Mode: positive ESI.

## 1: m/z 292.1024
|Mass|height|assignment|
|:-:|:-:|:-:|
|121.0286|999|C7H5O2+|
|268.8911|837||
|167.0339|661|C8H7O4+|
|60.0452|390|C2H6NO+|
|274.0919|356||
|179.0339|305|C9H7O4+|
|250.8804|270||
|197.0446|259|C9H9O5+ (loss of C2H9NO3)|
|130.0500|218|C5H8NO3+|
|84.0451|192|C4H6NO+|
|151.0392|187|C8H7O3+|
|72.0815|178|C4H10N+|
|103.0395|171|C4H7O3+|
|145.0609|168||
|70.0659|168|C4H8N+|
|196.0605|162|C9H10NO4+ (loss of C2H8O4)|
|118.0866|147|C5H12NO2+|
|232.0818|134|C9H14NO6+ (loss of C2H4O2)|
|163.0714|120||
|136.0392|117|C7H6NO2+|
|178.0495|115||
|166.0503|115|C8H8NO3+|
Assignment: Composition C11H18NO8+; not identified further. Observed at 0.3 min.
Ranked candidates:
  N-acetylneuraminate, CC(=O)NC1C(O)CC(O)(C(=O)O)OC1C(O)C(O)CO as [M+H-H2O]+: 0.28
  5-N-Acetyl-2-deoxy-2,3-didehydro-neuraminic acid, CC(=O)NC1C(O)C=C(C(=O)O)OC1C(O)C(O)CO as [M+H]+: 0.24
  CC(=O)NC1C2CC(O)(OC1C(O)C(O)CO)C(=O)O2 as [M+H]+: 0.06
  CC(=O)NC1C=C(C(=O)O)OC(C(O)C(O)CO)C1O as [M+H]+: 0.04
  N-acetyl-2,7-anhydro-alpha-neuraminic acid, CC(=O)NC1C(O)CC2(C(=O)O)OC(C(O)CO)C1O2 as [M+H]+: 0.03
  other: 0.35

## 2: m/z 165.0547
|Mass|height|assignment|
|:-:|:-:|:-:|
|123.0443|999|C7H7O2+ (loss of C2H2O)|
|84.9603|612||
|119.0494|339|C8H7O+ (loss of CH2O2)|
|95.0497|203|C6H7O+ (loss of C3H2O2)|
|147.0439|173|C9H7O2+ (loss of H2O)|
|124.0477|120||
|102.9706|105||
|148.0758|69||
|120.9810|46||
|91.0548|45|C7H7+ (loss of C2H2O3)|
|165.0546|45|C9H9O3+ (precursor)|
|143.9967|34||
|120.0811|34||
|121.0651|30||
|148.0394|27||
|87.0446|26||
|120.0527|23||
Assignment: Composition C9H9O3+; not identified further. Possibly formed in the source. Observed at 0.4 min.

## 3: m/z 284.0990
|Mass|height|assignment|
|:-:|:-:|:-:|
|152.0567|999|C5H6N5O+|
|70.0658|232|C4H8N+|
|116.0709|137|C5H10NO2+|
|141.1022|130|C7H13N2O+|
|169.0973|111|C8H13N2O2+|
|86.0970|100||
|153.0604|69||
|187.1080|59||
|148.0605|57|C5H10NO4+|
|237.9933|43||
|153.0410|27||
|137.0462|23||
|153.0544|23||
|130.0504|22||
|84.0452|21||
Assignment: C10H14N5O5+; most likely C10H13N5O5 as [M+H]+. No structure assigned. Class: Purine nucleosides. Observed at 0.4 min.
Ranked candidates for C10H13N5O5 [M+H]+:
  Guanosine, Nc1nc2c(ncn2C2OC(CO)C(O)C2O)c(=O)[nH]1: 0.18
  Crotonoside, Nc1nc(O)nc2c1ncn2C1OC(CO)C(O)C1O: 0.04
  other: 0.78

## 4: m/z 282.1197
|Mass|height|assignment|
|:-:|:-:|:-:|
|137.0459|999|C5H5N4O+|
|151.0615|418|C6H7N4O+|
|150.0776|190|C6H8N5+|
|70.0659|79|C4H8N+|
|156.0767|50|C6H10N3O2+|
|120.0810|50|C8H10N+|
|129.0913|48|C7H13O2+|
|110.0716|42|C5H8N3+|
|97.0652|40|C6H9O+|
|266.1313|39||
|231.1290|39||
|138.0493|37||
|265.0079|37||
|282.1198|32|C11H16N5O4+ (precursor)|
|71.0498|29||
|142.0262|27||
|126.0552|25||
|183.1384|25||
|150.0554|21||
|118.9678|21||
|243.1298|20||
Assignment: Best formula C11H15N5O4 as [M+H]+; not identified further. Observed at 0.5 min.

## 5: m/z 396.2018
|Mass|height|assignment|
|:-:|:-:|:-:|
|167.0704|999|C9H11O3+|
|137.0598|187|C8H9O2+|
|345.1339|50||
|293.9694|35||
|313.1068|34||
|91.8877|31||
|270.7959|29||
|191.0697|29||
|235.0942|29||
|355.8065|28||
|96.1262|24||
|113.9265|24||
|68.9777|20||
Assignment: C20H30NO7+; most likely C20H26O7 as [M+NH4]+. No structure assigned. Observed at 2.2 min.
Ranked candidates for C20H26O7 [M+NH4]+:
  4,7,9,9'-Tetrahydroxy-3,3'-dimethoxy-8-O-4'-neolignan, COc1cc(C(O)C(CO)Oc2ccc(CCCO)cc2OC)ccc1O: 0.08
  CCOC(c1ccc(O)c(OC)c1)C(CO)c1cc(OC)c(O)c(OC)c1: 0.03
  COc1cc(C(OC)C(CO)Oc2ccc(C(C)O)cc2OC)ccc1O (in silico): 0.03
  other: 0.86

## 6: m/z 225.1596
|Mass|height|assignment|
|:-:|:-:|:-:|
|225.1597|999|C12H21N2O2+ (precursor)|
|207.1492|528|C12H19N2O+ (loss of H2O)|
|208.1527|85||
|179.1542|39|C11H19N2+ (loss of CH2O2)|
|123.0807|20||
|96.0687|18||
|90.9771|18||
|149.0961|16||
|119.0858|13||
|139.0753|13||
Assignment: C12H21N2O2+; most likely C12H20N2O2 as [M+H]+. No structure assigned. Observed at 2.4 min.
Ranked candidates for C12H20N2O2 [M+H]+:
  8-(1-methylimidazol-2-yl)octanoic acid, Cn1ccnc1CCCCCCCC(=O)O: 0.15
  other: 0.85

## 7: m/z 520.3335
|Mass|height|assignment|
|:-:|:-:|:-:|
|89.0603|999|C4H9O2+|
|133.0860|573|C6H13O3+|
|177.1125|116|C8H17O4+|
|70.0658|94||
|87.0445|93|C4H7O2+|
|90.0636|57||
|98.0605|44||
|91.8878|43||
|183.1498|35||
|134.0893|35||
|86.0971|33||
|126.0550|26||
|500.1096|26||
|428.7343|25||
|337.2199|24||
|131.0703|24||
|456.9453|23||
Assignment: Composition C22H50NO12+; not identified further. Class: Organooxygen compounds. Observed at 2.7 min.

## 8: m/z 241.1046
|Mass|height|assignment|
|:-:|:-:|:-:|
|241.1046|999|C10H18NaO5+ (precursor)|
|183.1018|354|C10H15O3+ (loss of H3NaO2)|
|207.1018|352||
|99.0446|283|C5H7O2+|
|189.0911|280||
|225.1122|257||
|123.0808|254|C8H11O+|
|179.1068|191||
|159.9691|189||
|165.0910|178|C10H13O2+ (loss of H5NaO3)|
|137.0962|175|C9H13O+|
|131.9745|173||
|111.0809|164|C7H11O+|
|151.0753|155|C9H11O2+ (loss of CH7NaO3)|
|161.0963|150||
|71.0499|136|C4H7O+|
|95.0497|125|C6H7O+|
|149.0963|123|C10H13O+ (loss of H5NaO4)|
|100.1127|122||
|98.9847|119||
|142.9482|115||
|81.0705|109|C6H9+|
Assignment: C10H18NaO5+; most likely C10H18O5 as [M+Na]+. No structure assigned. This ion alone may not settle the call. Observed at 2.8 min.

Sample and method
Organism or sample type: Homo sapiens
Mass spectrometer: Q Exactive
Study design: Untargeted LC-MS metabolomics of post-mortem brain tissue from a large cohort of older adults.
Material: brain tissue
Title: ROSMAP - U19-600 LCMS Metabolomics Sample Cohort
Keywords: brain
MassIVE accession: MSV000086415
